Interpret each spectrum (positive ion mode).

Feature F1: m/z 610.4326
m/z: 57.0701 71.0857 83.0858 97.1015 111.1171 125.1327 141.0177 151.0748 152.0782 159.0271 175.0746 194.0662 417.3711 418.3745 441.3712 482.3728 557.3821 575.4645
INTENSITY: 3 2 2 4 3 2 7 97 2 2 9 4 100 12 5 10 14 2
annotation: - - - - - - [C6H5O4+] [C9H11O2+] - - [C11H11O2+] - [C28H49O2+] - [C30H49O2+] [C32H50O3+•] [C34H53O6+] -
Annotation: C34H60NO8+; most likely C34H56O8 as [M+NH4]+. No structure assigned. Likely class: Prenol lipids.
Possible structures for C34H56O8 [M+NH4]+ (probability): Cc1c(OC2OC(C(=O)O)C(O)C(O)C2O)cc2c(c1C)OC(C)(CCCC(C)CCCC(C)CCCC(C)C)CC2 (in silico) (0.19) | not listed (0.81)

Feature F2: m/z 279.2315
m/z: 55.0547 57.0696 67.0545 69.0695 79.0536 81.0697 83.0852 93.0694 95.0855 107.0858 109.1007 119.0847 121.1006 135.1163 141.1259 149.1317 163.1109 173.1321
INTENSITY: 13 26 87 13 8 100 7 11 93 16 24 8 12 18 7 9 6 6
annotation: [C4H7+] [C4H9+] [C5H7+] [C5H9+] [C6H7+] [C6H9+] [C6H11+] [C7H9+] [C7H11+] [C8H11+] [C8H13+] [C9H11+] [C9H13+] [C10H15+] - [C11H17+] [C11H15O+] -
Annotation: Composition C18H31O2+; not identified further.

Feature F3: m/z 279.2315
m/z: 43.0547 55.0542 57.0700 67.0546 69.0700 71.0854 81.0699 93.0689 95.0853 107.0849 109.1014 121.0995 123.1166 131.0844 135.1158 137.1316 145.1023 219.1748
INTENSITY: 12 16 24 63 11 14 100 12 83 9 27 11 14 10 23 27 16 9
annotation: [C3H7+] [C4H7+] [C4H9+] [C5H7+] [C5H9+] [C5H11+] [C6H9+] [C7H9+] [C7H11+] [C8H11+] [C8H13+] - [C9H15+] [C10H11+] [C10H15+] [C10H17+] - [C15H23O+]
Annotation: Composition C18H31O2+; not identified further.

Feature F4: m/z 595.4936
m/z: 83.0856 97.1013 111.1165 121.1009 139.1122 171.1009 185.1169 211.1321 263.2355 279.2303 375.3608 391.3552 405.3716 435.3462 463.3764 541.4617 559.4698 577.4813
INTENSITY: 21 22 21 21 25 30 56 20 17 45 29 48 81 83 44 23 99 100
annotation: [C6H11+] [C7H13+] [C8H15+] [C9H13+] [C9H15O+] [C9H15O3+] [C10H17O3+] [C12H19O3+] [C18H31O+] [C18H31O2+] [C26H47O+] [C26H47O2+] [C27H49O2+] [C27H47O4+] [C29H51O4+] [C36H61O3+] [C36H63O4+] [C36H65O5+]
Annotation: Composition C36H67O6+; not identified further.

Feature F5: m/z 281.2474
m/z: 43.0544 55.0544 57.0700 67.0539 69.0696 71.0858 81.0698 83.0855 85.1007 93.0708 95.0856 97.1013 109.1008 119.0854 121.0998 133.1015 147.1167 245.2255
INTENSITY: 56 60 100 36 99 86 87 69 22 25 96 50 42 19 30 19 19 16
annotation: [C3H7+] [C4H7+] [C4H9+] [C5H7+] [C5H9+] [C5H11+] [C6H9+] [C6H11+] [C6H13+] - [C7H11+] [C7H13+] [C8H13+] [C9H11+] - [C10H13+] [C11H15+] [C18H29+]
Annotation: Composition C18H33O2+; not identified further.

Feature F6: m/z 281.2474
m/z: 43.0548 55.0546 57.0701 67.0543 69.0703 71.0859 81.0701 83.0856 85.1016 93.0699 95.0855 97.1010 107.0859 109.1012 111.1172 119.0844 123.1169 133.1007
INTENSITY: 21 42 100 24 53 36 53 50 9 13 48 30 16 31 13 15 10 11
annotation: [C3H7+] [C4H7+] [C4H9+] [C5H7+] [C5H9+] [C5H11+] [C6H9+] [C6H11+] [C6H13+] [C7H9+] [C7H11+] [C7H13+] [C8H11+] [C8H13+] [C8H15+] [C9H11+] [C9H15+] [C10H13+]
Annotation: Composition C18H33O2+; not identified further.

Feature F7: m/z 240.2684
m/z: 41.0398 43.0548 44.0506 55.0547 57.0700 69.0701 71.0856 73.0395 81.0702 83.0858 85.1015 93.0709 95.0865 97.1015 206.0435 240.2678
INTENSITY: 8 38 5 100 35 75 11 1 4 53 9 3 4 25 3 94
annotation: - [C3H7+] - [C4H7+] [C4H9+] [C5H9+] [C5H11+] - [C6H9+] [C6H11+] [C6H13+] - - [C7H13+] - [C16H34N+ (precursor)]
Annotation: Composition C16H34N+; not identified further.

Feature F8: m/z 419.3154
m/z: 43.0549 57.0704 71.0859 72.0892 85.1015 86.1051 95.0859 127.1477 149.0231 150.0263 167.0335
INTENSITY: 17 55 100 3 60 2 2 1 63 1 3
annotation: [C3H7+] [C4H9+] [C5H11+] - [C6H13+] - - [C9H19+] [C8H5O3+] - [C8H7O4+]
Annotation: [M+H]+, C26H42O4, CC(CCOC(=O)c1ccccc1C(=O)OCCC(C)CC(C)(C)C)CC(C)(C)C, Bis(3,5,5-trimethylhexyl) phthalate [level 2] Regioisomers cannot be ruled out by MS2.

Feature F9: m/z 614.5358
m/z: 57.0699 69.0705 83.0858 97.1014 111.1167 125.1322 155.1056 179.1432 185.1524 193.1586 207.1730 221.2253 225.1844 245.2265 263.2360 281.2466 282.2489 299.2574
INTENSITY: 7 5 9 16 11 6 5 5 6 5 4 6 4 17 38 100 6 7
annotation: [C4H9+] [C5H9+] [C6H11+] [C7H13+] [C8H15+] [C9H17+] [C9H15O2+] [C12H19O+] [C11H21O2+] [C13H21O+] [C14H23O+] [C16H29+] [C14H25O2+] [C18H29+] [C18H31O+] [C18H33O2+] - [C18H35O3+]
Annotation: Best formula C36H68O6 as [M+NH4]+; not identified further.

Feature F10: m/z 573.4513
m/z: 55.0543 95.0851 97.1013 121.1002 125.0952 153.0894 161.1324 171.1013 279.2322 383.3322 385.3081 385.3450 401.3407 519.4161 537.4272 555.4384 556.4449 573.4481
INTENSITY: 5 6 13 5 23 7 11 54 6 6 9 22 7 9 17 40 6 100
annotation: [C4H7+] [C7H11+] [C7H13+] [C9H13+] [C8H13O+] - [C12H17+] [C9H15O3+] [C18H31O2+] - [C26H41O2+] [C27H45O+] [C27H45O2+] [C36H55O2+] [C36H57O3+] [C36H59O4+] [C36H60O4+•] [C36H61O5+ (precursor)]
Annotation: Ion formula probably C36H61O5+.

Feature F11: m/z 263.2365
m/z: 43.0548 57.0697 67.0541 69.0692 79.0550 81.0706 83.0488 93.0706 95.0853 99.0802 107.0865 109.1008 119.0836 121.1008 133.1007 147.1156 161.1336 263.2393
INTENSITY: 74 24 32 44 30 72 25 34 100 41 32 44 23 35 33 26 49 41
annotation: [C3H7+] [C4H9+] [C5H7+] [C5H9+] [C6H7+] [C6H9+] [C5H7O+] [C7H9+] [C7H11+] [C6H11O+] - [C8H13+] - [C9H13+] [C10H13+] [C11H15+] - [C18H31O+ (precursor)]
Annotation: Composition C18H31O+; not identified further.

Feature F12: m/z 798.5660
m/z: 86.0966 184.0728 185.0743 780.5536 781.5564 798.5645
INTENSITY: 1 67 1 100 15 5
annotation: - [C5H15NO4P+] - [C44H79NO8P+] - [C44H81NO9P+ (precursor)]
Annotation: [M+H]+ of PC 36:4;O, C44H80NO9P.

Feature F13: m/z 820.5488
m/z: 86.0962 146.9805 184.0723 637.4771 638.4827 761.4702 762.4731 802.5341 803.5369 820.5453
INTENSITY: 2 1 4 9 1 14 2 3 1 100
annotation: [C5H12N+] [C2H5NaO4P+] - - - [C41H71NaO9P+] - [C44H78NNaO8P+] - [C44H80NNaO9P+ (precursor)]
Annotation: C44H80NNaO9P+; most likely C44H80NO9P as [M+Na]+. No structure assigned.

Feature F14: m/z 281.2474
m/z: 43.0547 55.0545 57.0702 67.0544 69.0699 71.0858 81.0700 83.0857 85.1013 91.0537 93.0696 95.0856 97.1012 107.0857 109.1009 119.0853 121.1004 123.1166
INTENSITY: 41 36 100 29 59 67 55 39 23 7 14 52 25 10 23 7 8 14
annotation: [C3H7+] [C4H7+] [C4H9+] [C5H7+] [C5H9+] [C5H11+] [C6H9+] [C6H11+] [C6H13+] [C7H7+] [C7H9+] [C7H11+] [C7H13+] [C8H11+] [C8H13+] [C9H11+] [C9H13+] [C9H15+]
Annotation: Composition C18H33O2+; not identified further. Likely class: Fatty Acyls.
Possible structures for C18H34O3 [M+H-H2O]+ (probability): 10-Oxooctadecanoic acid, CCCCCCCCC(=O)CCCCCCCCC(=O)O (0.30) | FA 18:1+1O, CCCCCCCCC1OC1CCCCCCCC(=O)O (0.03) | not listed (0.67)

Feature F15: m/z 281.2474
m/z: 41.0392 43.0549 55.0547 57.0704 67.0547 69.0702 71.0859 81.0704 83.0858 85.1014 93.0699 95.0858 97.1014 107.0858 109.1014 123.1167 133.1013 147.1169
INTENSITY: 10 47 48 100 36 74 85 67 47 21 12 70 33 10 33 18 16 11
annotation: [C3H5+] [C3H7+] [C4H7+] [C4H9+] [C5H7+] [C5H9+] [C5H11+] [C6H9+] [C6H11+] [C6H13+] [C7H9+] [C7H11+] [C7H13+] [C8H11+] [C8H13+] [C9H15+] [C10H13+] [C11H15+]
Annotation: Composition C18H33O2+; not identified further.
Possible structures for C18H34O3 [M+H-H2O]+ (probability): 10-Oxooctadecanoic acid, CCCCCCCCC(=O)CCCCCCCCC(=O)O (0.30) | FA 18:1+1O, CCCCCCCCC1OC1CCCCCCCC(=O)O (0.03) | not listed (0.67)

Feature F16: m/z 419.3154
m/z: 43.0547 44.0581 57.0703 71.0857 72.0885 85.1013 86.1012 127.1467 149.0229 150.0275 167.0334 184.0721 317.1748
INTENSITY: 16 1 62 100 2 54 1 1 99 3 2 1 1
annotation: [C3H7+] - [C4H9+] [C5H11+] - [C6H13+] - - [C8H5O3+] - [C8H7O4+] - -
Annotation: Level 2: Bis(3,5,5-trimethylhexyl) phthalate | C26H42O4 | [M+H]+ | c1cccc(C(=O)OCCC(C)CC(C)(C)C)c1C(=O)OCCC(C)CC(C)(C)C Regioisomers cannot be ruled out by MS2.

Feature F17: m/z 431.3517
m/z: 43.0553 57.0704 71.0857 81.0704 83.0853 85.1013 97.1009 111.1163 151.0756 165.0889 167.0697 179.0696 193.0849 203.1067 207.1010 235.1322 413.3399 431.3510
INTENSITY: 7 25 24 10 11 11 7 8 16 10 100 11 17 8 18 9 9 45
annotation: - [C4H9+] [C5H11+] [C6H9+] [C6H11+] [C6H13+] [C7H13+] [C8H15+] [C9H11O2+] - [C9H11O3+] [C10H11O3+] [C11H13O3+] [C13H15O2+] [C12H15O3+] [C14H19O3+] [C28H45O2+] [C28H47O3+ (precursor)]
Annotation: Composition C28H47O3+; not identified further.

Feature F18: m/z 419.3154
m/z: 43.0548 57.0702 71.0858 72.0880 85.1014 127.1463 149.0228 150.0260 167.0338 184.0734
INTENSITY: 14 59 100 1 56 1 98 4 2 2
annotation: [C3H7+] [C4H9+] [C5H11+] - [C6H13+] - [C8H5O3+] - [C8H7O4+] -
Annotation: C26H42O4, seen as [M+H]+. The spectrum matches Bis(3,5,5-trimethylhexyl) phthalate, CC(CCOC(=O)c1ccccc1C(=O)OCCC(C)CC(C)(C)C)CC(C)(C)C (MSI level 2). Isomers are not excluded.

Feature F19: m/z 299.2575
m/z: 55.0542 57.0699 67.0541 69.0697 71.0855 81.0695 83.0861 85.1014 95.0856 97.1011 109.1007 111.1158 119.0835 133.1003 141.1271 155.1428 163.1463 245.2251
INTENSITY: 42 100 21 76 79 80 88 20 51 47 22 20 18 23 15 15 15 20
annotation: [C4H7+] [C4H9+] [C5H7+] [C5H9+] [C5H11+] [C6H9+] [C6H11+] [C6H13+] [C7H11+] [C7H13+] [C8H13+] [C8H15+] - [C10H13+] [C9H17O+] [C10H19O+] - [C18H29+]
Annotation: Composition C18H35O3+; not identified further.

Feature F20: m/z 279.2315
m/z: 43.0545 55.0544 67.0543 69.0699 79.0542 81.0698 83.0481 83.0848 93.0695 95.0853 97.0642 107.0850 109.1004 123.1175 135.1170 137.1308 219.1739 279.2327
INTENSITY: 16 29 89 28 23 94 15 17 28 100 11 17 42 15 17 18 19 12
annotation: [C3H7+] [C4H7+] [C5H7+] [C5H9+] [C6H7+] [C6H9+] [C5H7O+] [C6H11+] [C7H9+] [C7H11+] [C6H9O+] [C8H11+] [C8H13+] - [C10H15+] - [C15H23O+] [C18H31O2+ (precursor)]
Annotation: Composition C18H31O2+; not identified further. Likely class: Fatty Acyls.

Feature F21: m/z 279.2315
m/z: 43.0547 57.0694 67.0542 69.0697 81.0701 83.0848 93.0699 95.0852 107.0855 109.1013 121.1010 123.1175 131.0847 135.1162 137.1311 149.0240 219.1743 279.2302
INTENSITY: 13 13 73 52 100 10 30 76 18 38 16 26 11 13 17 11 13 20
annotation: [C3H7+] [C4H9+] [C5H7+] [C5H9+] [C6H9+] [C6H11+] [C7H9+] [C7H11+] [C8H11+] [C8H13+] [C9H13+] [C9H15+] [C10H11+] [C10H15+] - - [C15H23O+] [C18H31O2+ (precursor)]
Annotation: Composition C18H31O2+; not identified further.

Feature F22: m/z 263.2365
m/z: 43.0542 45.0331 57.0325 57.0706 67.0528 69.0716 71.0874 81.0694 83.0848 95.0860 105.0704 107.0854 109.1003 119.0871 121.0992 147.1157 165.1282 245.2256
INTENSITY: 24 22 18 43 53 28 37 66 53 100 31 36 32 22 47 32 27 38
annotation: [C3H7+] [C2H5O+] [C3H5O+] [C4H9+] - - - [C6H9+] [C6H11+] [C7H11+] [C8H9+] [C8H11+] [C8H13+] - - [C11H15+] - [C18H29+]
Annotation: Composition C18H31O+; not identified further.

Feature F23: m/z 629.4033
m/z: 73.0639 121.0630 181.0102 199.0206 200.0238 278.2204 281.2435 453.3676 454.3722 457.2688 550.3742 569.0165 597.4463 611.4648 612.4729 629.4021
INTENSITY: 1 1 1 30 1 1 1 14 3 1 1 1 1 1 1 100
annotation: - - [C6H6NaO5+] [C6H8NaO6+] - - - [C29H50NaO2+] - - - - - - - [C35H58NaO8+ (precursor)]
Annotation: C35H58NaO8+; most likely C35H58O8 as [M+Na]+. No structure assigned.
Possible structures for C35H58O8 [M+Na]+ (probability): Cc1c(C)c2c(c(C)c1OC1OC(C(=O)O)C(O)C(O)C1O)CCC(C)(CCCC(C)CCCC(C)CCCC(C)C)O2 (in silico) (0.14) | not listed (0.86)

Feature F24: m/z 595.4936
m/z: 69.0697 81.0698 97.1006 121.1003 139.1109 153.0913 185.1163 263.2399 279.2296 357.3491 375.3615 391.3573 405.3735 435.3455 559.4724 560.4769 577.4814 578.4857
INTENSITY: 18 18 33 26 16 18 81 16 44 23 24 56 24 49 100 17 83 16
annotation: [C5H9+] [C6H9+] [C7H13+] [C9H13+] [C9H15O+] [C9H13O2+] [C10H17O3+] - - [C26H45+] [C26H47O+] [C26H47O2+] [C27H49O2+] [C27H47O4+] [C36H63O4+] - [C36H65O5+] -
Annotation: Ion formula probably C36H67O6+.
Possible structures for C36H66O6 [M+H]+ (probability): CCCCCCC1C=CC(CCCCCCCC(=O)O)C(C(O)C(O)CCCCCCCC(=O)O)C1CCCCCC (in silico) (0.10) | CCCCCCC(O)CC=CCCCCCCC(C(=O)O)C(=CCCCCCCCCO)CCCCCCCC(=O)O (0.05) | CCCCCCC(O)CC=CCCCCCCC(C(=O)O)C(=CCC(O)CCCCCC)CCCCCCCC(=O)O (0.04) | not listed (0.81)

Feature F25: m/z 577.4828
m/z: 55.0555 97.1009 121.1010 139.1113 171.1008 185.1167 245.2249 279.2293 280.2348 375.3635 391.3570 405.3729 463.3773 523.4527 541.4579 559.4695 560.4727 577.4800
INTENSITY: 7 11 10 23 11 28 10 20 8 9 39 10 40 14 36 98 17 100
annotation: - [C7H13+] [C9H13+] [C9H15O+] [C9H15O3+] [C10H17O3+] [C18H29+] - - - [C26H47O2+] [C27H49O2+] [C29H51O4+] - [C36H61O3+] [C36H63O4+] - [C36H65O5+ (precursor)]
Annotation: Composition C36H65O5+; not identified further.

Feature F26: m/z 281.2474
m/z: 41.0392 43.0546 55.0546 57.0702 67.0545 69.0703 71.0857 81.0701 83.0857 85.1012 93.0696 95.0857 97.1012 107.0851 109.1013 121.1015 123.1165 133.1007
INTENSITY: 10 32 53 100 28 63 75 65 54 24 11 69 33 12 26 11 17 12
annotation: [C3H5+] [C3H7+] [C4H7+] [C4H9+] [C5H7+] [C5H9+] [C5H11+] [C6H9+] [C6H11+] [C6H13+] [C7H9+] [C7H11+] [C7H13+] [C8H11+] [C8H13+] [C9H13+] [C9H15+] [C10H13+]
Annotation: Composition C18H33O2+; not identified further. Likely class: Fatty Acyls.
Possible structures for C18H34O3 [M+H-H2O]+ (probability): 10-Oxooctadecanoic acid, CCCCCCCCC(=O)CCCCCCCCC(=O)O (0.30) | FA 18:1+1O, CCCCCCCCC1OC1CCCCCCCC(=O)O (0.03) | not listed (0.67)

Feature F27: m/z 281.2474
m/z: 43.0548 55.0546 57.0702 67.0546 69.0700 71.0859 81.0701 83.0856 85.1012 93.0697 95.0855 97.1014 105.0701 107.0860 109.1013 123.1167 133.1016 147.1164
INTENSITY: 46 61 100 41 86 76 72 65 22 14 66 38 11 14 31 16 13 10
annotation: [C3H7+] [C4H7+] [C4H9+] [C5H7+] [C5H9+] [C5H11+] [C6H9+] [C6H11+] [C6H13+] [C7H9+] [C7H11+] [C7H13+] [C8H9+] [C8H11+] [C8H13+] [C9H15+] [C10H13+] [C11H15+]
Annotation: Composition C18H33O2+; not identified further. Likely class: Fatty Acyls.
Possible structures for C18H34O3 [M+H-H2O]+ (probability): 10-Oxooctadecanoic acid, CCCCCCCCC(=O)CCCCCCCCC(=O)O (0.30) | FA 18:1+1O, CCCCCCCCC1OC1CCCCCCCC(=O)O (0.03) | not listed (0.67)

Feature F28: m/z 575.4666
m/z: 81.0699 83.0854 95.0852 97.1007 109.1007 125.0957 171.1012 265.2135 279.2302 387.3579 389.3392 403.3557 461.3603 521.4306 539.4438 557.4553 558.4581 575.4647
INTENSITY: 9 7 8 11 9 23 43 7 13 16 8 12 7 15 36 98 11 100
annotation: [C6H9+] [C6H11+] [C7H11+] [C7H13+] [C8H13+] [C8H13O+] [C9H15O3+] - [C18H31O2+] - [C26H45O2+] [C27H47O2+] [C29H49O4+] - [C36H59O3+] [C36H61O4+] - [C36H63O5+ (precursor)]
Annotation: Composition C36H63O5+; not identified further.

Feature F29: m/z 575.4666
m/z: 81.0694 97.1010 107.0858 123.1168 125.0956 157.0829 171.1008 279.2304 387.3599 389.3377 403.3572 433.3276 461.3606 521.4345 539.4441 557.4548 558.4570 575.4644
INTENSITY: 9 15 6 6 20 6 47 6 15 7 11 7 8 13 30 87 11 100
annotation: [C6H9+] [C7H13+] [C8H11+] [C9H15+] [C8H13O+] - [C9H15O3+] [C18H31O2+] [C27H47O+] - [C27H47O2+] - [C29H49O4+] [C36H57O2+] [C36H59O3+] [C36H61O4+] - [C36H63O5+ (precursor)]
Annotation: Composition C36H63O5+; not identified further.

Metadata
Organism or sample type: Homo sapiens
Instrument: 6545 Q-TOF LC/MS
Data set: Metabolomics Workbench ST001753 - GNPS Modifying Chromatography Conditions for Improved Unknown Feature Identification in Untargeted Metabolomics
Keywords: GNPS
Repository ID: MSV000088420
